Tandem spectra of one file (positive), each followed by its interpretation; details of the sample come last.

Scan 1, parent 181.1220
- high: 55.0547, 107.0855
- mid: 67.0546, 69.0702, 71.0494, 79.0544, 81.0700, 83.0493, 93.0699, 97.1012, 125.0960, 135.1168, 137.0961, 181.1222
The ion is C11H17O2+. Elutes at 441 s.
Peaks: 55.0547 = C4H7+; 67.0546 = C5H7+; 69.0702 = C5H9+; 71.0494 = C4H7O+; 79.0544 = C6H7+; 81.0700 = C6H9+; 83.0493 = C5H7O+ (loss of C6H10O); 93.0699 = C7H9+ (loss of C4H8O2); 97.1012 = C7H13+ (loss of C4H4O2); 107.0855 = C8H11+ (loss of C3H6O2); 125.0960 = C8H13O+ (loss of C3H4O); 135.1168 = C10H15+ (loss of CH2O2); 137.0961 = C9H13O+ (loss of C2H4O); 181.1222 = C11H17O2+ precursor

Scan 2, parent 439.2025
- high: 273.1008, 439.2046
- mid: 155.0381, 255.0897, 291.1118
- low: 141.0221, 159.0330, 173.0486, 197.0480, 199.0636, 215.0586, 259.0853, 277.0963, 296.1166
No annotation. Elutes at 440 s.

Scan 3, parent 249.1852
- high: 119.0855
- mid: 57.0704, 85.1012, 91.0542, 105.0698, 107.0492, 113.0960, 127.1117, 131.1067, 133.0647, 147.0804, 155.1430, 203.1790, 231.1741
The ion is C16H25O2+. Elutes at 451 s.
Peaks: 57.0704 = C4H9+; 85.1012 = C6H13+; 91.0542 = C7H7+; 105.0698 = C8H9+; 107.0492 = C7H7O+; 113.0960 = C7H13O+; 119.0855 = C9H11+; 127.1117 = C8H15O+; 131.1067 = C7H15O2+; 133.0647 = C9H9O+; 147.0804 = C10H11O+; 155.1430 = C10H19O+ (loss of C6H6O); 203.1790 = C15H23+ (loss of CH2O2); 231.1741 = C16H23O+ (loss of H2O)

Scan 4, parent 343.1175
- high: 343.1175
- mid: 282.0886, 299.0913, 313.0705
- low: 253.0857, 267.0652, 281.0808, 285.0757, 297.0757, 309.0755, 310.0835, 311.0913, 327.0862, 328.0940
[M+H]+ of C19H18O6: Scutellarein tetramethyl ether, COc1ccc(-c2cc(=O)c3c(OC)c(OC)c(OC)cc3o2)cc1, or an isomer much like it. Elutes at 456 s.
Peaks: 253.0857 = C16H13O3+ (loss of C3H6O3); 281.0808 = C17H13O4+ (loss of C2H6O2); 282.0886 = C17H14O4+•; 285.0757 = C16H13O5+ (loss of C3H6O); 297.0757 = C17H13O5+ (loss of C2H6O); 299.0913 = C17H15O5+ (loss of C2H4O); 309.0755 = C18H13O5+ (loss of CH6O); 310.0835 = C18H14O5+•; 311.0913 = C18H15O5+ (loss of CH4O); 313.0705 = C17H13O6+ (loss of C2H6); 327.0862 = C18H15O6+ (loss of CH4); 328.0940 = C18H16O6+•; 343.1175 = C19H19O6+ precursor
Possible structures for C19H18O6 [M+H]+ (probability): Scutellarein tetramethyl ether, COc1ccc(-c2cc(=O)c3c(OC)c(OC)c(OC)cc3o2)cc1, p=0.40; 2-(4-hydroxy-3-methylphenyl)-5,6,7-trimethoxychromen-4-one, COc1cc2oc(-c3ccc(O)c(C)c3)cc(=O)c2c(OC)c1OC, p=0.03; not listed, p=0.57

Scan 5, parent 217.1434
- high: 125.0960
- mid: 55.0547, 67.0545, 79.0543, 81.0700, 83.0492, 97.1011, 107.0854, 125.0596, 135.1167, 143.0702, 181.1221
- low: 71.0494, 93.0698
The ion is C11H21O4+. Elutes at 444 s.
Peaks: 55.0547 = C4H7+; 67.0545 = C5H7+; 71.0494 = C4H7O+; 79.0543 = C6H7+; 81.0700 = C6H9+; 83.0492 = C5H7O+; 93.0698 = C7H9+; 97.1011 = C7H13+; 107.0854 = C8H11+; 125.0960 = C8H13O+ (loss of C3H8O3); 135.1167 = C10H15+ (loss of CH6O4); 143.0702 = C7H11O3+ (loss of C4H10O); 181.1221 = C11H17O2+ (loss of 2 H2O)

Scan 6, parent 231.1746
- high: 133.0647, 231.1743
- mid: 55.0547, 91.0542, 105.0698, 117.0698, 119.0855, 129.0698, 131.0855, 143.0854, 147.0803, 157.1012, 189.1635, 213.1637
The ion is C16H23O+. May be an in-source fragment of scan 3. Elutes at 453 s.
Peaks: 55.0547 = C4H7+; 91.0542 = C7H7+; 105.0698 = C8H9+; 117.0698 = C9H9+; 119.0855 = C9H11+; 129.0698 = C10H9+; 131.0855 = C10H11+; 133.0647 = C9H9O+ (loss of C7H14); 143.0854 = C11H11+ (loss of C5H12O); 147.0803 = C10H11O+ (loss of C6H12); 157.1012 = C12H13+ (loss of C4H10O); 189.1635 = C14H21+ (loss of C2H2O); 213.1637 = C16H21+ (loss of H2O); 231.1743 = C16H23O+ precursor

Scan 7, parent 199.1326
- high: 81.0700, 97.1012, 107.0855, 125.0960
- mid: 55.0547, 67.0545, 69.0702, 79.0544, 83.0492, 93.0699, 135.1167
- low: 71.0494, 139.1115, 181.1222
The ion is C11H19O3+. Elutes at 443 s.
Peaks: 55.0547 = C4H7+; 67.0545 = C5H7+; 69.0702 = C5H9+; 71.0494 = C4H7O+; 79.0544 = C6H7+; 81.0700 = C6H9+; 83.0492 = C5H7O+; 93.0699 = C7H9+; 97.1012 = C7H13+; 107.0855 = C8H11+ (loss of C3H8O3); 125.0960 = C8H13O+ (loss of C3H6O2); 135.1167 = C10H15+ (loss of CH2O2 + H2O); 139.1115 = C9H15O+ (loss of C2H4O2); 181.1222 = C11H17O2+ (loss of H2O)

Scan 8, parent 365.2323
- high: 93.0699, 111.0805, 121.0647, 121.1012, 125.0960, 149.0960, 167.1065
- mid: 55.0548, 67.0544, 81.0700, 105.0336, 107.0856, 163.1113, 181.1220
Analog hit: 2-[5-[2-[2-[5-(2-oxopropyl)oxolan-2-yl]propanoyloxy]butyl]oxolan-2-yl]propanoic acid | CCC(CC1CCC(C(C)C(=O)O)O1)OC(=O)C(C)C1CCC(CC(C)=O)O1 | [M+H-H2O]+ | delta -15.9949 | -O. 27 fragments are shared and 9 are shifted. That gives C21H33O5+. Treat the relationship as a lead only. Elutes at 442 s.
Peaks: 55.0548 = C4H7+; 67.0544 = C5H7+; 81.0700 = C6H9+; 93.0699 = C7H9+; 107.0856 = C8H11+; 111.0805 = C7H11O+; 121.0647 = C8H9O+; 121.1012 = C9H13+; 125.0960 = C8H13O+; 149.0960 = C10H13O+; 163.1113 = C11H15O+; 167.1065 = C10H15O2+; 181.1220 = C11H17O2+

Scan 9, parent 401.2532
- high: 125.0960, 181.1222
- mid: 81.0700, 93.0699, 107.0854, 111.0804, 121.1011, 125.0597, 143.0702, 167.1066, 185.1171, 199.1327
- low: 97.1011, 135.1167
Likely formula C21H36O7 ([M+H]+, ion C21H37O7+). Likely class: Carboxylic acids and derivatives. Elutes at 443 s.
Peaks: 81.0700 = C6H9+; 93.0699 = C7H9+; 97.1011 = C7H13+; 107.0854 = C8H11+; 111.0804 = C7H11O+; 121.1011 = C9H13+; 125.0597 = C7H9O2+; 125.0960 = C8H13O+; 135.1167 = C10H15+; 143.0702 = C7H11O3+; 167.1066 = C10H15O2+; 181.1222 = C11H17O2+; 185.1171 = C10H17O3+; 199.1327 = C11H19O3+
Possible structures for C21H36O7 [M+H]+ (probability): Bonactin, CCC(O)CC1CCC(C(C)C(=O)OC(C)CC2CCC(C(C)C(=O)O)O2)O1, p=0.47; Feigrisolide C, CCC(O)CC1CCC(O)C(C)C(=O)OC(C)CC2CCC(O2)C(C)C(=O)O1, p=0.16; homononactyl nonactate, CCC(CC1CCC(C(C)C(=O)O)O1)OC(=O)C(C)C1CCC(CC(C)O)O1, p=0.11; not listed, p=0.26

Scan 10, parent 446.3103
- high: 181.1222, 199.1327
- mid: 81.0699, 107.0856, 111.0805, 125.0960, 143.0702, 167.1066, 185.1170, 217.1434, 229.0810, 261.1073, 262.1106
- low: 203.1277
Likely formula C23H40O7 ([M+NH4]+, ion C23H44NO7+). Elutes at 442 s.
Peaks: 81.0699 = C6H9+; 107.0856 = C8H11+; 111.0805 = C7H11O+; 125.0960 = C8H13O+; 143.0702 = C7H11O3+; 167.1066 = C10H15O2+; 181.1222 = C11H17O2+; 185.1170 = C10H17O3+; 199.1327 = C11H19O3+; 203.1277 = C10H19O4+; 217.1434 = C11H21O4+

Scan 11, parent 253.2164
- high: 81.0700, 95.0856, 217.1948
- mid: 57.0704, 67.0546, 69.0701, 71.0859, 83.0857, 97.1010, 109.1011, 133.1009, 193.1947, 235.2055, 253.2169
The ion is C16H29O2+. Likely class: Fatty Acyls. Elutes at 468 s.
Peaks: 57.0704 = C4H9+; 67.0546 = C5H7+; 69.0701 = C5H9+; 71.0859 = C5H11+; 81.0700 = C6H9+; 83.0857 = C6H11+; 95.0856 = C7H11+; 97.1010 = C7H13+; 109.1011 = C8H13+; 133.1009 = C10H13+; 193.1947 = C14H25+ (loss of C2H4O2); 217.1948 = C16H25+ (loss of 2 H2O); 235.2055 = C16H27O+ (loss of H2O); 253.2169 = C16H29O2+ precursor

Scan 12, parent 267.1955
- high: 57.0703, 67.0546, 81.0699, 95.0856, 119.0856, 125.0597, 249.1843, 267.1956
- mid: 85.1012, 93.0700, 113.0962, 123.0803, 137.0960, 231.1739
The ion is C16H27O3+. Elutes at 453 s.
Peaks: 57.0703 = C4H9+; 67.0546 = C5H7+; 81.0699 = C6H9+; 85.1012 = C6H13+; 93.0700 = C7H9+; 95.0856 = C7H11+; 113.0962 = C7H13O+; 119.0856 = C9H11+; 123.0803 = C8H11O+; 125.0597 = C7H9O2+; 137.0960 = C9H13O+; 231.1739 = C16H23O+ (loss of 2 H2O); 249.1843 = C16H25O2+ (loss of H2O); 267.1956 = C16H27O3+ precursor

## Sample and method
Acquired on: Q Exactive
Preparation in this study: Natural product library plates analysed by LC-MS/MS, Q Exactive, positive ionisation mode.
Method: Q Exactive, positive mode
Material: natural product library plate
Project: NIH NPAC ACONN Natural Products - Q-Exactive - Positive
